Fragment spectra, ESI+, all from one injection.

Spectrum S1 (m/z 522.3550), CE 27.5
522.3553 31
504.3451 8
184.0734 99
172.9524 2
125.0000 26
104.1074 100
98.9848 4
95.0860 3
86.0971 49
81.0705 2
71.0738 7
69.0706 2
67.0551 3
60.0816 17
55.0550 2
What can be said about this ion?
Lipid: LPC 18:1 (C26H52NO7P, [M+H]+).
Assigned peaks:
  m/z 522.3553 C26H53NO7P+ precursor
  m/z 504.3451 C26H51NO6P+ (loss of H2O)
  m/z 184.0734 C5H15NO4P+
  m/z 125.0000 C2H6O4P+
  m/z 104.1074 C5H14NO+
  m/z 98.9848 H4O4P+
  m/z 86.0971 C5H12N+
  m/z 60.0816 C3H10N+

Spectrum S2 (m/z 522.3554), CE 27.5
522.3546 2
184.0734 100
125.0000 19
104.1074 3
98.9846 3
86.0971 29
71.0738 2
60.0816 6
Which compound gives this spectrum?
lysophosphatidylcholine; LPC 18:1; C26H52NO7P; [M+H]+. The chain is known only by its carbons and double bonds.
Assigned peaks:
  m/z 522.3546 C26H53NO7P+ precursor
  m/z 184.0734 C5H15NO4P+
  m/z 125.0000 C2H6O4P+
  m/z 86.0971 C5H12N+
  m/z 60.0816 C3H10N+

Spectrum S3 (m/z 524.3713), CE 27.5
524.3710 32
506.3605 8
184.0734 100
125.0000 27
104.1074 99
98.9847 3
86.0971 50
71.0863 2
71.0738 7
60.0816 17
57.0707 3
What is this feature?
Fragments are those of a lysophosphatidylcholine. Mass fits LPC 18:0, C26H54NO7P, as [M+H]+. The spectrum gives chain length, not branching or attachment site.
Assigned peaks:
  m/z 524.3710 C26H55NO7P+ precursor
  m/z 506.3605 C26H53NO6P+ (loss of H2O)
  m/z 184.0734 C5H15NO4P+
  m/z 125.0000 C2H6O4P+
  m/z 104.1074 C5H14NO+
  m/z 86.0971 C5H12N+
  m/z 60.0816 C3H10N+

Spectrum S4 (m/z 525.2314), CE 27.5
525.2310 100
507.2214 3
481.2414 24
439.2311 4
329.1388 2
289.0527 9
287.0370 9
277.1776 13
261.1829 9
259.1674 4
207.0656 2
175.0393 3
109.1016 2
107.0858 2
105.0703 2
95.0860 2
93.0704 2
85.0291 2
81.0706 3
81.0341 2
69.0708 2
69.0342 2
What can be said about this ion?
C24H38NaO11+; most likely C24H38O11 as [M+Na]+. No structure assigned. Estimated probability 0.97.
Assigned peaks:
  m/z 525.2310 C24H38NaO11+ precursor
  m/z 507.2214 C24H36NaO10+ (loss of H2O)
  m/z 481.2414 C23H38NaO9+ (loss of CO2)
  m/z 439.2311 C21H36NaO8+ (loss of C3H2O3)
  m/z 289.0527 C9H14NaO9+
  m/z 287.0370 C9H12NaO9+
  m/z 277.1776 C15H26NaO3+
  m/z 261.1829 C15H26NaO2+
  m/z 259.1674 C15H24NaO2+
  m/z 207.0656 C11H11O4+
  m/z 175.0393 C10H7O3+
  m/z 109.1016 C8H13+
  m/z 107.0858 C8H11+
  m/z 105.0703 C8H9+
  m/z 95.0860 C7H11+
  m/z 93.0704 C7H9+
  m/z 85.0291 C4H5O2+
  m/z 81.0706 C6H9+
  m/z 81.0341 C5H5O+
  m/z 69.0708 C5H9+
  m/z 69.0342 C4H5O+

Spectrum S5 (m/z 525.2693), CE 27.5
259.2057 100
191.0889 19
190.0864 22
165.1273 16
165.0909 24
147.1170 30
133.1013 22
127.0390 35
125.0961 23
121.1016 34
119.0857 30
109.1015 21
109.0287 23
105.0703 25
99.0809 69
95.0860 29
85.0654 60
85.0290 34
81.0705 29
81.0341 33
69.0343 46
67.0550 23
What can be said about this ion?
The ion is C27H41O10+. Estimated probability 0.96.
Assigned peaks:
  m/z 259.2057 C18H27O+
  m/z 165.1273 C11H17O+
  m/z 165.0909 C10H13O2+
  m/z 147.1170 C11H15+
  m/z 133.1013 C10H13+
  m/z 127.0390 C6H7O3+
  m/z 125.0961 C8H13O+
  m/z 121.1016 C9H13+
  m/z 119.0857 C9H11+
  m/z 109.1015 C8H13+
  m/z 109.0287 C6H5O2+
  m/z 105.0703 C8H9+
  m/z 99.0809 C6H11O+
  m/z 95.0860 C7H11+
  m/z 85.0654 C5H9O+
  m/z 85.0290 C4H5O2+
  m/z 81.0705 C6H9+
  m/z 81.0341 C5H5O+
  m/z 69.0343 C4H5O+
  m/z 67.0550 C5H7+

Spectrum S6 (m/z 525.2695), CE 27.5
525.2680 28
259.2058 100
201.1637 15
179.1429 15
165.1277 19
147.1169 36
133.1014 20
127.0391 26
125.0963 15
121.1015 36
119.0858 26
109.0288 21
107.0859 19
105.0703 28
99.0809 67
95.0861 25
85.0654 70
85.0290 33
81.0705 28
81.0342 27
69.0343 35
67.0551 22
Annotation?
The ion is C27H41O10+. Estimated probability 0.96.
Assigned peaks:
  m/z 525.2680 C27H41O10+ precursor
  m/z 259.2058 C18H27O+
  m/z 201.1637 C15H21+
  m/z 179.1429 C12H19O+
  m/z 165.1277 C11H17O+
  m/z 147.1169 C11H15+
  m/z 133.1014 C10H13+
  m/z 127.0391 C6H7O3+
  m/z 125.0963 C8H13O+
  m/z 121.1015 C9H13+
  m/z 119.0858 C9H11+
  m/z 109.0288 C6H5O2+
  m/z 107.0859 C8H11+
  m/z 105.0703 C8H9+
  m/z 99.0809 C6H11O+
  m/z 95.0861 C7H11+
  m/z 85.0654 C5H9O+
  m/z 85.0290 C4H5O2+
  m/z 81.0705 C6H9+
  m/z 81.0342 C5H5O+
  m/z 69.0343 C4H5O+
  m/z 67.0551 C5H7+

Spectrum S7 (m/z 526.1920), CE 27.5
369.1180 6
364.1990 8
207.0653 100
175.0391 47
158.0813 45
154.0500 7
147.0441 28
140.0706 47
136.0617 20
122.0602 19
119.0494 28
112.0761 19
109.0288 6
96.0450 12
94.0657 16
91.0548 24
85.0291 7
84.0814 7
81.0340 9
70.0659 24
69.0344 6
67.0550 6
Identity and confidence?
Precursor ion composition C24H32NO12+; no structure assigned.
Assigned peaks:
  m/z 369.1180 C17H21O9+
  m/z 207.0653 C11H11O4+
  m/z 175.0391 C10H7O3+
  m/z 158.0813 C7H12NO3+
  m/z 154.0500 C7H8NO3+
  m/z 147.0441 C9H7O2+
  m/z 140.0706 C7H10NO2+
  m/z 122.0602 C7H8NO+
  m/z 119.0494 C8H7O+
  m/z 112.0761 C6H10NO+
  m/z 109.0288 C6H5O2+
  m/z 96.0450 C5H6NO+
  m/z 94.0657 C6H8N+
  m/z 91.0548 C7H7+
  m/z 85.0291 C4H5O2+
  m/z 84.0814 C5H10N+
  m/z 81.0340 C5H5O+
  m/z 70.0659 C4H8N+
  m/z 69.0344 C4H5O+
  m/z 67.0550 C5H7+

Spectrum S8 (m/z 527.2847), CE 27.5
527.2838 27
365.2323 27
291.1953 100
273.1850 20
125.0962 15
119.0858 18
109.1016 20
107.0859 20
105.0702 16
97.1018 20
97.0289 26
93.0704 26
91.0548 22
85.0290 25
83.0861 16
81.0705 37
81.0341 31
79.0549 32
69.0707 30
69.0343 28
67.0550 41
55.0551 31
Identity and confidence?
The ion is C27H43O10+. Estimated probability 0.93.
Assigned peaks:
  m/z 527.2838 C27H43O10+ precursor
  m/z 365.2323 C21H33O5+
  m/z 291.1953 C18H27O3+
  m/z 273.1850 C18H25O2+
  m/z 125.0962 C8H13O+
  m/z 119.0858 C9H11+
  m/z 109.1016 C8H13+
  m/z 107.0859 C8H11+
  m/z 105.0702 C8H9+
  m/z 97.1018 C7H13+
  m/z 97.0289 C5H5O2+
  m/z 93.0704 C7H9+
  m/z 91.0548 C7H7+
  m/z 85.0290 C4H5O2+
  m/z 83.0861 C6H11+
  m/z 81.0705 C6H9+
  m/z 81.0341 C5H5O+
  m/z 79.0549 C6H7+
  m/z 69.0707 C5H9+
  m/z 69.0343 C4H5O+
  m/z 67.0550 C5H7+
  m/z 55.0551 C4H7+

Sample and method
Organism listed for the study: Citrus trifoliata
Instrument: Q Exactive
Dataset: Reference metabolome of Citrus trifoliata, several tissues, redundant spectra removed
